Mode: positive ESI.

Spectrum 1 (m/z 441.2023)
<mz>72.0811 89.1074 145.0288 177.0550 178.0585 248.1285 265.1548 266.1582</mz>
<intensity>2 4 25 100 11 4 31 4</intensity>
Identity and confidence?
Neutral formula C24H28N2O6 ([M+H]+); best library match Diferuloyl putrescine, SMILES COc1cc(C=CC(=O)NCCCCNC(=O)C=Cc2ccc(O)c(OC)c2)ccc1O. tR 3.3 min.

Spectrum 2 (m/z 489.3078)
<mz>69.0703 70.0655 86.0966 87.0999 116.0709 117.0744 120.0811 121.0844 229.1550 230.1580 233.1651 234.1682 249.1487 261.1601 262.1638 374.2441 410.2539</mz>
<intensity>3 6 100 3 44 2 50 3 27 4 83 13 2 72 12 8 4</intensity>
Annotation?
Assigned ions: 261.1601 C15H21N2O2+, 233.1651 C14H21N2O+, 229.1550 C11H21N2O3+, 120.0811 C8H10N+, 116.0709 C5H10NO2+, 86.0966 C5H12N+. Likely formula C26H40N4O5 ([M+H]+, ion C26H41N4O5+). Estimated probability 0.98. tR 3.4 min.
Structure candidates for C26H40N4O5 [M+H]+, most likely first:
CCC(C)C(N)C(=O)NC(Cc1ccccc1)C(=O)NC(C(=O)N1CCCC1C(=O)O)C(C)CC (in silico): 0.09
CCC(C)C(N)C(=O)NC(Cc1ccccc1)C(=O)NC(CC(C)C)C(=O)N1CCCC1C(=O)O (in silico): 0.03
CCC(C)C(NC(=O)C(Cc1ccccc1)NC(=O)C(N)CC(C)C)C(=O)N1CCCC1C(=O)O (in silico): 0.03
other: 0.85

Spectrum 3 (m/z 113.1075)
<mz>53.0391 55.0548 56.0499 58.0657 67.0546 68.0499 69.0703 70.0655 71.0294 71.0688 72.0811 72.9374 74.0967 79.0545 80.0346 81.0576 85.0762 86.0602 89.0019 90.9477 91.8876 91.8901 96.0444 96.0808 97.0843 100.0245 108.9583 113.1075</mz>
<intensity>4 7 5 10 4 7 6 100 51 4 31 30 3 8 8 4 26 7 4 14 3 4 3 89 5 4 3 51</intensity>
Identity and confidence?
Peaks explained: 96.0808 C6H10N+, 72.0811 C4H10N+, 70.0655 C4H8N+. Composition C6H13N2+; not identified further. Estimated probability 1.00. tR 3.4 min.

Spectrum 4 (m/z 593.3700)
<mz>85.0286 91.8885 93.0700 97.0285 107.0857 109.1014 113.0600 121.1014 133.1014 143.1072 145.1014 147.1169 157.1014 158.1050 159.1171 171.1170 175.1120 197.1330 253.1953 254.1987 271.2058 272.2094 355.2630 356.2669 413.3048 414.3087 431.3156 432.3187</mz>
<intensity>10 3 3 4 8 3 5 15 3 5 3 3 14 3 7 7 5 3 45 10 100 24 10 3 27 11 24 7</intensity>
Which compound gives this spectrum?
Assigned ions: 271.2058 C19H27O+, 253.1953 C19H25+. Likely formula C33H52O9 ([M+H]+, ion C33H53O9+). Estimated probability 0.91. tR 3.5 min.

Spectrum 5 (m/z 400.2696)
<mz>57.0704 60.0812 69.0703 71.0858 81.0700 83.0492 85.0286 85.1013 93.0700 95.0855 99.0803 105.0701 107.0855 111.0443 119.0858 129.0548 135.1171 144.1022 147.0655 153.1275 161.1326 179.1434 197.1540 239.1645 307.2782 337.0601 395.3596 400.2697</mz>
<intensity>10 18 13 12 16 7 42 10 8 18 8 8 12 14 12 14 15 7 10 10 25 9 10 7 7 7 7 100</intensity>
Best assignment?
Fragment formulas: 161.1326 C12H17+, 95.0855 C7H11+, 85.0286 C4H5O2+. acylcarnitine; CAR 14:2;O2; C21H37NO6; [M+H]+. tR 3.5 min.

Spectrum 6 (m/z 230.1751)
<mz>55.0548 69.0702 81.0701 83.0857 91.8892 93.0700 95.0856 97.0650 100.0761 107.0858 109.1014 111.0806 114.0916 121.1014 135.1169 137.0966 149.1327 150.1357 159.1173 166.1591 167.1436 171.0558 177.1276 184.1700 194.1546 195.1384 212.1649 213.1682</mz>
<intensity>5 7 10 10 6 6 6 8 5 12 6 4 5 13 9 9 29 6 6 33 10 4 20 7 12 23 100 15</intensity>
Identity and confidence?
Fragments: 212.1649 C12H22NO2+, 166.1591 C11H20N+. Likely formula C12H23NO3 ([M+H]+, ion C12H24NO3+). Likely class: Fatty Acyls. Estimated probability 0.95. tR 3.5 min.
Structure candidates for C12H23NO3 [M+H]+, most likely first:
12-amino-12-oxododecanoic acid, NC(=O)CCCCCCCCCCC(=O)O (in silico): 0.21
other: 0.79

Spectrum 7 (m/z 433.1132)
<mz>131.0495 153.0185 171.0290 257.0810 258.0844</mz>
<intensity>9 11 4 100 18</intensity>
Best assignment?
Main product ions: 257.0810 C15H13O4+, 171.0290 C7H7O5+, 153.0185 C7H5O4+, 131.0495 C9H7O+. Composition C21H21O10+; not identified further. Estimated probability 1.00. tR 3.6 min.

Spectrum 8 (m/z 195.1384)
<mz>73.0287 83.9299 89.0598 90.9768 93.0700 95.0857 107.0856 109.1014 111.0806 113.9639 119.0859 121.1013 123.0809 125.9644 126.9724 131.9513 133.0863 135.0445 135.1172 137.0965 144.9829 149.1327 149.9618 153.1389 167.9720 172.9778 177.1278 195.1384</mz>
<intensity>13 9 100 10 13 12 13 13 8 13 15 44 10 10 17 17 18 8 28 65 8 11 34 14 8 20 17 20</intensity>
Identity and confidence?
Composition C12H19O2+; not identified further. Estimated probability 1.00. tR 3.6 min.

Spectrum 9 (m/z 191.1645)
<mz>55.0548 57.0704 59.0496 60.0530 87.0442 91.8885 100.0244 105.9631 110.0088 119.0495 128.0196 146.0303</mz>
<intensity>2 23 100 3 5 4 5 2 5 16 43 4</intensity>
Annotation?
Fragments: 87.0442 C4H7O2+, 59.0496 C3H7O+, 57.0704 C4H9+. Likely formula C10H22O3 ([M+H]+, ion C10H23O3+). Likely class: Organooxygen compounds. Estimated probability 0.91. tR 3.7 min.
Structure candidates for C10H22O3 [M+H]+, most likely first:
1-(1-butoxypropan-2-yloxy)propan-2-ol, CCCCOCC(C)OCC(C)O: 0.27
2-(2-butoxypropoxy)propan-1-ol, CCCCOC(C)COC(C)CO: 0.05
3-(3-butoxypropoxy)propan-1-ol, CCCCOCCCOCCCO (in silico): 0.03
1-(2-butoxypropoxy)propan-2-ol, CCCCOC(C)COCC(C)O: 0.03
other: 0.62

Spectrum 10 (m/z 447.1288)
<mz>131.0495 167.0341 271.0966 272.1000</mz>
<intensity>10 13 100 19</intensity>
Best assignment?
Likely formula C22H22O10 ([M+H]+, ion C22H23O10+). Likely class: Flavonoids. Estimated probability 0.99. tR 3.7 min.

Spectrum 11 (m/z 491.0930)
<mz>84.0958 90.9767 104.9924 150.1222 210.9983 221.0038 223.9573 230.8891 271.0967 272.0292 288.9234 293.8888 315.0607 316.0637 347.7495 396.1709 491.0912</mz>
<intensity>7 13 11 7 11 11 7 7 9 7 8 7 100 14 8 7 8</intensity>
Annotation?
Not annotated. tR 3.7 min.

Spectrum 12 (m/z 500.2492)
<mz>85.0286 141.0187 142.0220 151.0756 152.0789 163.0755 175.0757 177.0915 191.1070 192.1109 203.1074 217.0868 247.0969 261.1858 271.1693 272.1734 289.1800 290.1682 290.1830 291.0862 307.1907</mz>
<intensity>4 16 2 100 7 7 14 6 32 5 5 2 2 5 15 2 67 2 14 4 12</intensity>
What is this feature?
Assigned ions: 289.1800 C18H25O3+, 191.1070 C12H15O2+, 151.0756 C9H11O2+. Likely formula C24H34O10 ([M+NH4]+, ion C24H38NO10+). Estimated probability 0.98. tR 3.8 min.

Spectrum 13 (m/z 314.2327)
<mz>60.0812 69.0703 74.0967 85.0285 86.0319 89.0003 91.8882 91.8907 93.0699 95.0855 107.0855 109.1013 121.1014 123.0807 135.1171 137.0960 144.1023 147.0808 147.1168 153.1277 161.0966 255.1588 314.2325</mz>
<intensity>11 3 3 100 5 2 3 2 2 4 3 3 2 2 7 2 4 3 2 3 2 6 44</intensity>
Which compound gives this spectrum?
Peaks explained: 255.1588 C14H23O4+, 135.1171 C10H15+, 85.0285 C4H5O2+, 60.0812 C3H10N+. Level 3: CAR 10:1 | C17H31NO4 | [M+H]+. tR 3.8 min.

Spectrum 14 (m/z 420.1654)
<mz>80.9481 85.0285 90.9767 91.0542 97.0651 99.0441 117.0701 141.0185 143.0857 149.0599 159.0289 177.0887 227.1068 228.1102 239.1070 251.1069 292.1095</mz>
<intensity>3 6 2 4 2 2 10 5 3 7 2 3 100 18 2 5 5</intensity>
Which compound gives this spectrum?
Peaks explained: 227.1068 C15H15O2+, 149.0599 C9H9O2+, 117.0701 C9H9+, 85.0285 C4H5O2+. Likely formula C21H22O8 ([M+NH4]+, ion C21H26NO8+). Estimated probability 0.93. tR 3.8 min.

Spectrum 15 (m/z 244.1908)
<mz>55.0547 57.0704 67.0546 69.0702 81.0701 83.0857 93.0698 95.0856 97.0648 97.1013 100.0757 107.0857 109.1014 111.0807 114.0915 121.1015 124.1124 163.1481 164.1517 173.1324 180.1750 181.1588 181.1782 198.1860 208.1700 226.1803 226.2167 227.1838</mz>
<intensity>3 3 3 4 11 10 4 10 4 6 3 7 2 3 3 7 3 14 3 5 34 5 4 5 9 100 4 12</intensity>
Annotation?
Assigned ions: 226.1803 C13H24NO2+, 180.1750 C12H22N+, 163.1481 C12H19+, 81.0701 C6H9+. Likely formula C13H25NO3 ([M+H]+, ion C13H26NO3+). Likely class: Fatty Acyls. Estimated probability 0.98. tR 3.8 min.
Structure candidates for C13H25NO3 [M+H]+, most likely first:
13-amino-13-oxotridecanoic acid, NC(=O)CCCCCCCCCCCC(=O)O (in silico): 0.21
other: 0.79

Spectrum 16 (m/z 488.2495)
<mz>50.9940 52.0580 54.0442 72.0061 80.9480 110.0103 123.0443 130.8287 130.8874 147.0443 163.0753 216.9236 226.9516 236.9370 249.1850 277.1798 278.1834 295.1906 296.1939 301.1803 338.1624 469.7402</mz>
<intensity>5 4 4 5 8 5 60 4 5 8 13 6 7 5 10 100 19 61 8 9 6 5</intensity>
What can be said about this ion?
Peaks explained: 295.1906 C17H27O4+, 277.1798 C17H25O3+, 249.1850 C16H25O2+, 163.0753 C10H11O2+, 147.0443 C9H7O2+, 123.0443 C7H7O2+. Likely formula C23H34O10 ([M+NH4]+, ion C23H38NO10+). Estimated probability 0.96. tR 3.8 min.

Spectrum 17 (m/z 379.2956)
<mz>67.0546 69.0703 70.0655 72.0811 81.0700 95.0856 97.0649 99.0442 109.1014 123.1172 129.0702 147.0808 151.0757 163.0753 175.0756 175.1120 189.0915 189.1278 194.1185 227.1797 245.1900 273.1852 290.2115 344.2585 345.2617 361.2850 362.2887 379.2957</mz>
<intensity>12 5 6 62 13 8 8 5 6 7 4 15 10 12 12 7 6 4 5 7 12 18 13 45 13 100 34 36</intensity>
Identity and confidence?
Main product ions: 361.2850 C22H37N2O2+, 72.0811 C4H10N+. Likely formula C22H38N2O3 ([M+H]+, ion C22H39N2O3+). Estimated probability 0.88. tR 3.9 min.

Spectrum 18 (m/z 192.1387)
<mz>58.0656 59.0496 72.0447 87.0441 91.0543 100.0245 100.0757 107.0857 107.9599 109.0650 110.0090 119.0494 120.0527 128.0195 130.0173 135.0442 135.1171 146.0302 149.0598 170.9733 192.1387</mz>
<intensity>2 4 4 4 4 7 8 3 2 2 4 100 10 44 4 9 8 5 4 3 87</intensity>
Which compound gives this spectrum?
Peaks explained: 135.1171 C10H15+, 119.0494 C8H7O+. Composition C12H18NO+; not identified further. Likely class: Benzene and substituted derivatives. Estimated probability 1.00. tR 4.0 min.

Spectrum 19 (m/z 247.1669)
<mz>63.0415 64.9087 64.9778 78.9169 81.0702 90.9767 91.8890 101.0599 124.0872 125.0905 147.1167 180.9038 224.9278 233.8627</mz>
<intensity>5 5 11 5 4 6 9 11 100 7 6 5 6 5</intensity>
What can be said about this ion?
Main product ions: 124.0872 C6H10N3+, 81.0702 C6H9+. Composition C12H19N6+; not identified further. Estimated probability 0.92. tR 4.0 min.

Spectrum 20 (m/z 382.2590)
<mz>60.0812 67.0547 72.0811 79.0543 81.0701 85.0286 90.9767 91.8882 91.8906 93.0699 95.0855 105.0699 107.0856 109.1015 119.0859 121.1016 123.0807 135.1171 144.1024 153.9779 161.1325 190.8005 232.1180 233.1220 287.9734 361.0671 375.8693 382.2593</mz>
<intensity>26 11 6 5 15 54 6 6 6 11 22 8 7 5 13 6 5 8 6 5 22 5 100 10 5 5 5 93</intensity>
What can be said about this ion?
Main product ions: 232.1180 C10H18NO5+, 85.0286 C4H5O2+, 60.0812 C3H10N+. Level 3: CAR 14:3;O | C21H35NO5 | [M+H]+. Only the carbons, unsaturation and extra oxygens of the chain are known. tR 4.0 min.

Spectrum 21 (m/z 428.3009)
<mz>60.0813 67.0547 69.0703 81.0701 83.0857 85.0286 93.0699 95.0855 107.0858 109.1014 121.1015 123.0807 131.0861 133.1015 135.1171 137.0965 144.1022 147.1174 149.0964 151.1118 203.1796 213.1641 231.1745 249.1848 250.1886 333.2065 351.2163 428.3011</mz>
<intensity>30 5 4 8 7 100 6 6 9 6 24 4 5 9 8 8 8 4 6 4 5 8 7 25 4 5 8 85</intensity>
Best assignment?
Assigned ions: 249.1848 C16H25O2+, 85.0286 C4H5O2+, 60.0813 C3H10N+. [M+H]+ of CAR 16:2;O2, C23H41NO6 (rule-based lipid annotation). The places of the oxygens and of any double bond are not determined. tR 4.0 min.

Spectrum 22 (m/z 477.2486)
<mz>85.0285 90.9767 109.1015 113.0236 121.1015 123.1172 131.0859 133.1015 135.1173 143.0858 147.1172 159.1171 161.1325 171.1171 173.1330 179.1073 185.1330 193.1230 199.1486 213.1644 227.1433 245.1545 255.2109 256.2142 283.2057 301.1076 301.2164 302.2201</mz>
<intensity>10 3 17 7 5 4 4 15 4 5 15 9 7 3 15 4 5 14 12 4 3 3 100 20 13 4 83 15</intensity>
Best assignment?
Peaks explained: 301.2164 C20H29O2+, 255.2109 C19H27+. Composition C26H37O8+; not identified further. Estimated probability 0.96. tR 4.0 min.

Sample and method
Source: Mus musculus
Instrument: Q Exactive
Sample: treatment: mono-colonized with Prevotella disiens; material: feces
Dataset: Mono-Colonized GF Reporter Mice
Accession: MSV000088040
